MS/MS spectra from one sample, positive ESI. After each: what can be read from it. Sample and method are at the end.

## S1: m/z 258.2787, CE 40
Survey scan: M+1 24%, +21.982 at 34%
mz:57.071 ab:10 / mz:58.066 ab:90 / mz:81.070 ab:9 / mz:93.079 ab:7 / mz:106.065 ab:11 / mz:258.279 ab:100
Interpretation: The ion is C16H36NO+. RT = 69 s.
Peaks:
258.279: C16H36NO+ (precursor)
81.070: C6H9+
58.066: C3H8N+
57.071: C4H9+

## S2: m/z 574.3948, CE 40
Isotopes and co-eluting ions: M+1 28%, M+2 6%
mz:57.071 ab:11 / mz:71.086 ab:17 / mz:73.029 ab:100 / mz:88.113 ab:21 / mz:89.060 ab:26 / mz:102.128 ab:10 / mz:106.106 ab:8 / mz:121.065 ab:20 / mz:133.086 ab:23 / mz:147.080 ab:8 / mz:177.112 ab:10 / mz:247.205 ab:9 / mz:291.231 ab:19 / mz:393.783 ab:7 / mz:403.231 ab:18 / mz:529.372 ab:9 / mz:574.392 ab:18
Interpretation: The ion is C30H56NO9+. RT = 72 s.
Peaks:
574.392: C30H56NO9+ (precursor)
247.205: C17H27O+
177.112: C8H17O4+
147.080: C10H11O+
133.086: C6H13O3+
121.065: C8H9O+
89.060: C4H9O2+
73.029: C3H5O2+
71.086: C5H11+
57.071: C4H9+

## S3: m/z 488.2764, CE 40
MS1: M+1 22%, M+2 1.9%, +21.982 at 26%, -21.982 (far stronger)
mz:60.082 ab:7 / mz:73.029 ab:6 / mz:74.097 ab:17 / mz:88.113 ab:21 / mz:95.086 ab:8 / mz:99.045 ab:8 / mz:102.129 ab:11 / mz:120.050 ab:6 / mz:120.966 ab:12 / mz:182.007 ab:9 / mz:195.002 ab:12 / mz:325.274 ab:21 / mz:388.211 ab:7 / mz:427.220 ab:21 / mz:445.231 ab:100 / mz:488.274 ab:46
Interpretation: C22H44NNaO7P+; most likely C22H44NO7P as [M+Na]+. No structure assigned. Class: Glycerophospholipids. RT = 72 s.
Peaks:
488.274: C22H44NNaO7P+ (precursor)
445.231: C20H39NaO7P+ (loss of C2H5N)
102.129: C6H16N+
99.045: C5H7O2+
95.086: C7H11+
88.113: C5H14N+
74.097: C4H12N+
73.029: C3H5O2+
60.082: C3H10N+

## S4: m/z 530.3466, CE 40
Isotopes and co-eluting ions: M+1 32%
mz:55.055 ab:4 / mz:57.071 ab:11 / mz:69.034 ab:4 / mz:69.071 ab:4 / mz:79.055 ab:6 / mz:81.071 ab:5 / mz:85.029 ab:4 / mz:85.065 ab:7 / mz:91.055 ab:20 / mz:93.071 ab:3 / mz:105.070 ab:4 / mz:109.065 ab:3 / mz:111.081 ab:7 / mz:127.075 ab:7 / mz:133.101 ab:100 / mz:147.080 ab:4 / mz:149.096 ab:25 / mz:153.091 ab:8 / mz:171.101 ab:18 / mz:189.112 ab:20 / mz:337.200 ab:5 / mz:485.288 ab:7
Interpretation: C31H48NO6+; most likely C31H44O6 as [M+NH4]+. No structure assigned. Class: Benzene and substituted derivatives. RT = 75 s.
Peaks:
337.200: C19H29O5+
189.112: C9H17O4+
171.101: C9H15O3+
153.091: C9H13O2+
149.096: C10H13O+
133.101: C10H13+
127.075: C7H11O2+
111.081: C7H11O+
105.070: C8H9+
91.055: C7H7+
85.065: C5H9O+
81.071: C6H9+
79.055: C6H7+
69.071: C5H9+
69.034: C4H5O+
57.071: C4H9+

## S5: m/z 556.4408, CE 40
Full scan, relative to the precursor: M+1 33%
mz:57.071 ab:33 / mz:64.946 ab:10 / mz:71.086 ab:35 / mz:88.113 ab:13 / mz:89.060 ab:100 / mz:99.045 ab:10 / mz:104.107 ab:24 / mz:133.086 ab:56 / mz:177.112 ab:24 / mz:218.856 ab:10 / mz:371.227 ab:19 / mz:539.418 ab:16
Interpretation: The ion is C28H62NO9+. Class: Organooxygen compounds. RT = 78 s.
Peaks:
539.418: C28H59O9+ (loss of NH3)
371.227: C16H35O9+
177.112: C8H17O4+
133.086: C6H13O3+
99.045: C5H7O2+
89.060: C4H9O2+
71.086: C5H11+
57.071: C4H9+

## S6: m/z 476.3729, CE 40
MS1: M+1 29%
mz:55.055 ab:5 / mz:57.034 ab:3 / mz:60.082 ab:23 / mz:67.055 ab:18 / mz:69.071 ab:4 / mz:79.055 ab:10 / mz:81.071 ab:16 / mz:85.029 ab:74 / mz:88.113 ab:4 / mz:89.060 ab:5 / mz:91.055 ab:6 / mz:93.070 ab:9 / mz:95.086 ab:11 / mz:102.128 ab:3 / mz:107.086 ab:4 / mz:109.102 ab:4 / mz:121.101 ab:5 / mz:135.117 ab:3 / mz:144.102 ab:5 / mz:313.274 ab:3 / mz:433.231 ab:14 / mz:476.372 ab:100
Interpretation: The ion is C29H50NO4+. Class: Fatty Acyls. RT = 79 s.
Peaks:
476.372: C29H50NO4+ (precursor)
144.102: C7H14NO2+
135.117: C10H15+
121.101: C9H13+
109.102: C8H13+
107.086: C8H11+
102.128: C6H16N+
95.086: C7H11+
93.070: C7H9+
91.055: C7H7+
88.113: C5H14N+
85.029: C4H5O2+
81.071: C6H9+
79.055: C6H7+
69.071: C5H9+
67.055: C5H7+
60.082: C3H10N+
57.034: C3H5O+
55.055: C4H7+

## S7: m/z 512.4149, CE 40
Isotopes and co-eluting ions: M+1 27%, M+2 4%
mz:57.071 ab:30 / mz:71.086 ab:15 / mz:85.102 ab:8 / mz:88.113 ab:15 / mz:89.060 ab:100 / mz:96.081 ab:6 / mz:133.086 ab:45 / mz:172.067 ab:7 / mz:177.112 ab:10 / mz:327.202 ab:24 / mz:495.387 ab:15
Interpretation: The ion is C26H58NO8+. Class: Organooxygen compounds. RT = 79 s.
Peaks:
327.202: C14H31O8+
177.112: C8H17O4+
133.086: C6H13O3+
89.060: C4H9O2+
85.102: C6H13+
71.086: C5H11+
57.071: C4H9+

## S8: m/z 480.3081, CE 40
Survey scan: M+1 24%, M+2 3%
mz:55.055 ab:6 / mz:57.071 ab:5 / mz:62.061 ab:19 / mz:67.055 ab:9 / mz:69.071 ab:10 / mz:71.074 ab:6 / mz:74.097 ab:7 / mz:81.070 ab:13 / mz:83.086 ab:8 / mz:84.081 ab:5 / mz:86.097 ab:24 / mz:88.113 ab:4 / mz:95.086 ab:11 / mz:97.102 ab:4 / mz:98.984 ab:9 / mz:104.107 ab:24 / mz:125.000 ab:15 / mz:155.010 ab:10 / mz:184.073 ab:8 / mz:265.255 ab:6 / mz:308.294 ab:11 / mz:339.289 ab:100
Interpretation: The ion is C23H47NO7P+. Class: Glycerophospholipids. RT = 83 s.
Peaks:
339.289: C21H39O3+
308.294: C20H38NO+
265.255: C18H33O+
184.073: C5H15NO4P+
155.010: C3H8O5P+
125.000: C2H6O4P+
104.107: C5H14NO+
98.984: H4O4P+
97.102: C7H13+
95.086: C7H11+
88.113: C5H14N+
86.097: C5H12N+
84.081: C5H10N+
83.086: C6H11+
81.070: C6H9+
74.097: C4H12N+
69.071: C5H9+
67.055: C5H7+
62.061: C2H8NO+
57.071: C4H9+
55.055: C4H7+

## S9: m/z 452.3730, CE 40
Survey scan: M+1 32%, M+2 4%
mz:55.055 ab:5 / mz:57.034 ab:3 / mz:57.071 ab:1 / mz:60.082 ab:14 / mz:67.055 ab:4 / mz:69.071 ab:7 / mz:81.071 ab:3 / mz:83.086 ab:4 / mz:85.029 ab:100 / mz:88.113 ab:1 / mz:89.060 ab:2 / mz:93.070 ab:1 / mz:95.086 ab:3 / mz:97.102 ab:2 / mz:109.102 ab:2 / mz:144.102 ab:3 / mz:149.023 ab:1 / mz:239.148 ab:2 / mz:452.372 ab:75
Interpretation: The ion is C27H50NO4+. Class: Fatty Acyls. RT = 85 s.
Peaks:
452.372: C27H50NO4+ (precursor)
85.029: C4H5O2+
69.071: C5H9+
60.082: C3H10N+
55.055: C4H7+

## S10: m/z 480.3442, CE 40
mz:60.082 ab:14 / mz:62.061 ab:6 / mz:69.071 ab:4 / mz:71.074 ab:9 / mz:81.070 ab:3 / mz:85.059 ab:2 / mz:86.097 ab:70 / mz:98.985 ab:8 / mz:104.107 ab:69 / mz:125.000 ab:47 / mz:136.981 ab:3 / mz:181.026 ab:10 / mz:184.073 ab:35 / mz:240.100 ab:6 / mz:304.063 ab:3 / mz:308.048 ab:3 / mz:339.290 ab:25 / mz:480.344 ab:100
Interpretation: The ion is C24H51NO6P+. Class: Glycerophospholipids. RT = 87 s.
Peaks:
480.344: C24H51NO6P+ (precursor)
339.290: C21H39O3+
240.100: C8H19NO5P+
184.073: C5H15NO4P+
181.026: C5H10O5P+
125.000: C2H6O4P+
104.107: C5H14NO+
98.985: H4O4P+
86.097: C5H12N+
81.070: C6H9+
69.071: C5H9+
62.061: C2H8NO+
60.082: C3H10N+

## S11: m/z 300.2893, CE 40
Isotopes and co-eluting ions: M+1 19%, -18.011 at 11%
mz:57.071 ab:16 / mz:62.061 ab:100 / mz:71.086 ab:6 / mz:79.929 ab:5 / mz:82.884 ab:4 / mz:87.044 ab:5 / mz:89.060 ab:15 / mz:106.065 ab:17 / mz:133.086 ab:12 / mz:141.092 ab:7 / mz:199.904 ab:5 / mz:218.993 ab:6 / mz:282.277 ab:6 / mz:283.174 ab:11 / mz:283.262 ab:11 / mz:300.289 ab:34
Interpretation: [M+H]+ of NAE 16:0, C18H37NO2 (rule-based lipid annotation). RT = 103 s.
Peaks:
300.289: C18H38NO2+ (precursor)
141.092: C8H13O2+
87.044: C4H7O2+
71.086: C5H11+
62.061: C2H8NO+
57.071: C4H9+

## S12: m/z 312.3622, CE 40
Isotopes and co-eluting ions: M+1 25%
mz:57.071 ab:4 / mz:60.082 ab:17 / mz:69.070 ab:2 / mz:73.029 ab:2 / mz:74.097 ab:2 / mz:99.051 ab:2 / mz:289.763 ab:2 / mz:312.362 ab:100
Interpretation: The ion is C21H46N+. Class: Organonitrogen compounds. RT = 104 s.
Peaks:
312.362: C21H46N+ (precursor)
74.097: C4H12N+
69.070: C5H9+
60.082: C3H10N+
57.071: C4H9+
Structure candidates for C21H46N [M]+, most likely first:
trimethyl(octadecyl)azanium, CCCCCCCCCCCCCCCCCC[N+](C)(C)C (22%)
not listed (78%)

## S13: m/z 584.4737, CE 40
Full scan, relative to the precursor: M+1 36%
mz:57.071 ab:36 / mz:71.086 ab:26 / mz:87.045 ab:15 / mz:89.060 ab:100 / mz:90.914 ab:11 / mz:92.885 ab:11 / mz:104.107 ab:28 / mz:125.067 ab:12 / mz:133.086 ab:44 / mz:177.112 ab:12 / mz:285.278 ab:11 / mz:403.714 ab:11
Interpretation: The ion is C30H66NO9+. Class: Organooxygen compounds. RT = 108 s.
Peaks:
285.278: C18H37O2+
177.112: C8H17O4+
133.086: C6H13O3+
89.060: C4H9O2+
87.045: C4H7O2+
71.086: C5H11+
57.071: C4H9+

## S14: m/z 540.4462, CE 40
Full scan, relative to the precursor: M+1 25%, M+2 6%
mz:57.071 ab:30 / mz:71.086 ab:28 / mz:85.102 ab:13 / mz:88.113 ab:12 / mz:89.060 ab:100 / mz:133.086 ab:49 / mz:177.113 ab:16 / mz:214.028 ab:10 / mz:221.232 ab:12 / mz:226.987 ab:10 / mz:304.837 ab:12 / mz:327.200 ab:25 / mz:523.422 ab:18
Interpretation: C28H62NO8+; most likely C28H58O8 as [M+NH4]+. No structure assigned. Class: Organooxygen compounds. RT = 112 s.
Peaks:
523.422: C28H59O8+ (loss of NH3)
85.102: C6H13+
71.086: C5H11+
57.071: C4H9+
Structure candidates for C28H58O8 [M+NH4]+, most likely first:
CCCCCCCCCCCCCCOCCOCCOCCOCCOCCOCCOCCO (53%)
not listed (47%)

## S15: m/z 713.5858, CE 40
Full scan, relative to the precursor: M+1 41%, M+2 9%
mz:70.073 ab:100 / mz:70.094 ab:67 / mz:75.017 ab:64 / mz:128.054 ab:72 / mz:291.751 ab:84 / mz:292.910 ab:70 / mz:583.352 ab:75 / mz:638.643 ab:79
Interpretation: Unknown. RT = 121 s

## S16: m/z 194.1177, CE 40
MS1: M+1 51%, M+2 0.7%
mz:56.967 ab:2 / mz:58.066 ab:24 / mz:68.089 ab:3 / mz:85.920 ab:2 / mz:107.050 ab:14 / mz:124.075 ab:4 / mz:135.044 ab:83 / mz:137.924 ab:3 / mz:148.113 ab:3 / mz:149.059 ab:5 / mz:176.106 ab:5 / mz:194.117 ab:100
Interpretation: Unassigned. RT = 128 s

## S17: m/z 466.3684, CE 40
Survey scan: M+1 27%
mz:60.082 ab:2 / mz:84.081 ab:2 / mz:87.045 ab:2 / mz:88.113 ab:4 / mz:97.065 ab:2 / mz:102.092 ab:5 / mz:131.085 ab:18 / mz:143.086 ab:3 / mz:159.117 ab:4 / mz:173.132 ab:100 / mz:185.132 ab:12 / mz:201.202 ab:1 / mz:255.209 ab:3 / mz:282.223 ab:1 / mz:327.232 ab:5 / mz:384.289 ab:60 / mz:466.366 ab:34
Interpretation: Formula only (level 4): ion C31H48NO2+; adduct uncertain. RT = 157 s.
Peaks:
466.366: C31H48NO2+ (precursor)
384.289: C25H38NO2+ (loss of C6H10)
327.232: C22H31O2+
185.132: C14H17+
173.132: C13H17+
131.085: C10H11+
102.092: C5H12NO+

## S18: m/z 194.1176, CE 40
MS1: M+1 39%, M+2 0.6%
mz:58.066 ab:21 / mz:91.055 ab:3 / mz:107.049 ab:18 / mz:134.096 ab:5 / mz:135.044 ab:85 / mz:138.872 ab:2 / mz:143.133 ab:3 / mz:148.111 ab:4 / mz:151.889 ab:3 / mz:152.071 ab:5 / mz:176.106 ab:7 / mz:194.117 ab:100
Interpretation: Unknown. RT = 160 s

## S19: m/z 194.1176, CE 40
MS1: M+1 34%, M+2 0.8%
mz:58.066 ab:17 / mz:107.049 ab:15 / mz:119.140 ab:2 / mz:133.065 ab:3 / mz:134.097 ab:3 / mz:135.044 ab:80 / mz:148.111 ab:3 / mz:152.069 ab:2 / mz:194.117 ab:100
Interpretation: Unassigned. RT = 177 s

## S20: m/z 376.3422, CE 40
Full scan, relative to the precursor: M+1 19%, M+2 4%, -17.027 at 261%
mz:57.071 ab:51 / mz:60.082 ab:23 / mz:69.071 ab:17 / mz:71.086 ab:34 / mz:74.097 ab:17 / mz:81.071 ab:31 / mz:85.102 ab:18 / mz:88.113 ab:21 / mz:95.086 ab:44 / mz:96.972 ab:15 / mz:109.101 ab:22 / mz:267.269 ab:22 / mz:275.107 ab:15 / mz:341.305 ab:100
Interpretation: The ion is C21H46NO4+. Class: Glycerolipids. RT = 177 s.
Peaks:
341.305: C21H41O3+ (loss of H2O + NH3)
267.269: C18H35O+
109.101: C8H13+
95.086: C7H11+
85.102: C6H13+
81.071: C6H9+
71.086: C5H11+
69.071: C5H9+
57.071: C4H9+

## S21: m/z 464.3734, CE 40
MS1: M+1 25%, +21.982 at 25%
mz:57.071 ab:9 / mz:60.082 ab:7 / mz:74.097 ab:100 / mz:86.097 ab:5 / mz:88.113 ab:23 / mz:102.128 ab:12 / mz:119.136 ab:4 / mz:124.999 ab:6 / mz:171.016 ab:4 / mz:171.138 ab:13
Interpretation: Tentative composition C28H50NO4+. RT = 184 s.
Peaks:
171.138: C10H19O2+
102.128: C6H16N+
88.113: C5H14N+
86.097: C5H12N+
74.097: C4H12N+
60.082: C3H10N+
57.071: C4H9+

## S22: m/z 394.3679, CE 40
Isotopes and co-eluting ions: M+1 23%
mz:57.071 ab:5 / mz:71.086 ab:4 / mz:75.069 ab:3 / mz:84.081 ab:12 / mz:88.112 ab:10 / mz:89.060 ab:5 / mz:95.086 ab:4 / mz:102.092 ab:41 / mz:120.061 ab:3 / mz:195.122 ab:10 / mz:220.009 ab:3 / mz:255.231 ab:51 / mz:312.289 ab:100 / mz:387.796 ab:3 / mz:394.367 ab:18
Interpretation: Level 4: C25H48NO2+. RT = 186 s.
Peaks:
394.367: C25H48NO2+ (precursor)
312.289: C19H38NO2+ (loss of C6H10)
255.231: C16H31O2+
102.092: C5H12NO+
95.086: C7H11+
88.112: C5H14N+
84.081: C5H10N+
57.071: C4H9+

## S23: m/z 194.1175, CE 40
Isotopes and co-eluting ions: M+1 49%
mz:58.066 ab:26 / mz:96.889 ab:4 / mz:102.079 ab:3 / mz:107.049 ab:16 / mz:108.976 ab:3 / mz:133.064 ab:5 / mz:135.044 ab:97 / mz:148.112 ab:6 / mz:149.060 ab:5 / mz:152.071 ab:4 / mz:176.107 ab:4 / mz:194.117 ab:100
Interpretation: Unknown. RT = 193 s

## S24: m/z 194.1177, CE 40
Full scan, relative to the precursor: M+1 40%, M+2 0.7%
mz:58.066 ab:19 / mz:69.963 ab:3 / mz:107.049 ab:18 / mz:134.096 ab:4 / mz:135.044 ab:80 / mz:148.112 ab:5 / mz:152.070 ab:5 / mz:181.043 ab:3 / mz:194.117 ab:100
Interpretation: Unknown. RT = 209 s

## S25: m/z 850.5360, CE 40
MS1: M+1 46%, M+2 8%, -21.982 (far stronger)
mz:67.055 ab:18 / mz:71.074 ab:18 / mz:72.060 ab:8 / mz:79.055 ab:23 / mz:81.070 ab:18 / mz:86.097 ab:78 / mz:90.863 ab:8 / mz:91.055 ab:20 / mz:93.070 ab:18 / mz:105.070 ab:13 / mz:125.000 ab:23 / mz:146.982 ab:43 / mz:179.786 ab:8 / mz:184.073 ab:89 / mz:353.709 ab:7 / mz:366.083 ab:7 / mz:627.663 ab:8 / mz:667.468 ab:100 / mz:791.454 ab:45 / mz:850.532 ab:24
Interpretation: C48H78NNaO8P+; most likely C48H78NO8P as [M+Na]+. No structure assigned. Class: Glycerophospholipids. RT = 269 s.
Peaks:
850.532: C48H78NNaO8P+ (precursor)
146.982: C2H5NaO4P+
105.070: C8H9+
93.070: C7H9+
91.055: C7H7+
86.097: C5H12N+
81.070: C6H9+
79.055: C6H7+
67.055: C5H7+

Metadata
Source: Mus musculus
Instrument: Thermo Q Exactive Plus Orbitrap
Study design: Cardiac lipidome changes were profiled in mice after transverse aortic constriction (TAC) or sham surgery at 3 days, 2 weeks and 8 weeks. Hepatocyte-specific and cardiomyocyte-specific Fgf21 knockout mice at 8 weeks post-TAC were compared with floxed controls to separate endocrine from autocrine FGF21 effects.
Method: positive ion mode, reversed phase C18
Genotype: Fgf21 floxed control (wild type)
Time: 3 days post-surgery
Material: heart
Treatment: transverse aortic constriction
Project: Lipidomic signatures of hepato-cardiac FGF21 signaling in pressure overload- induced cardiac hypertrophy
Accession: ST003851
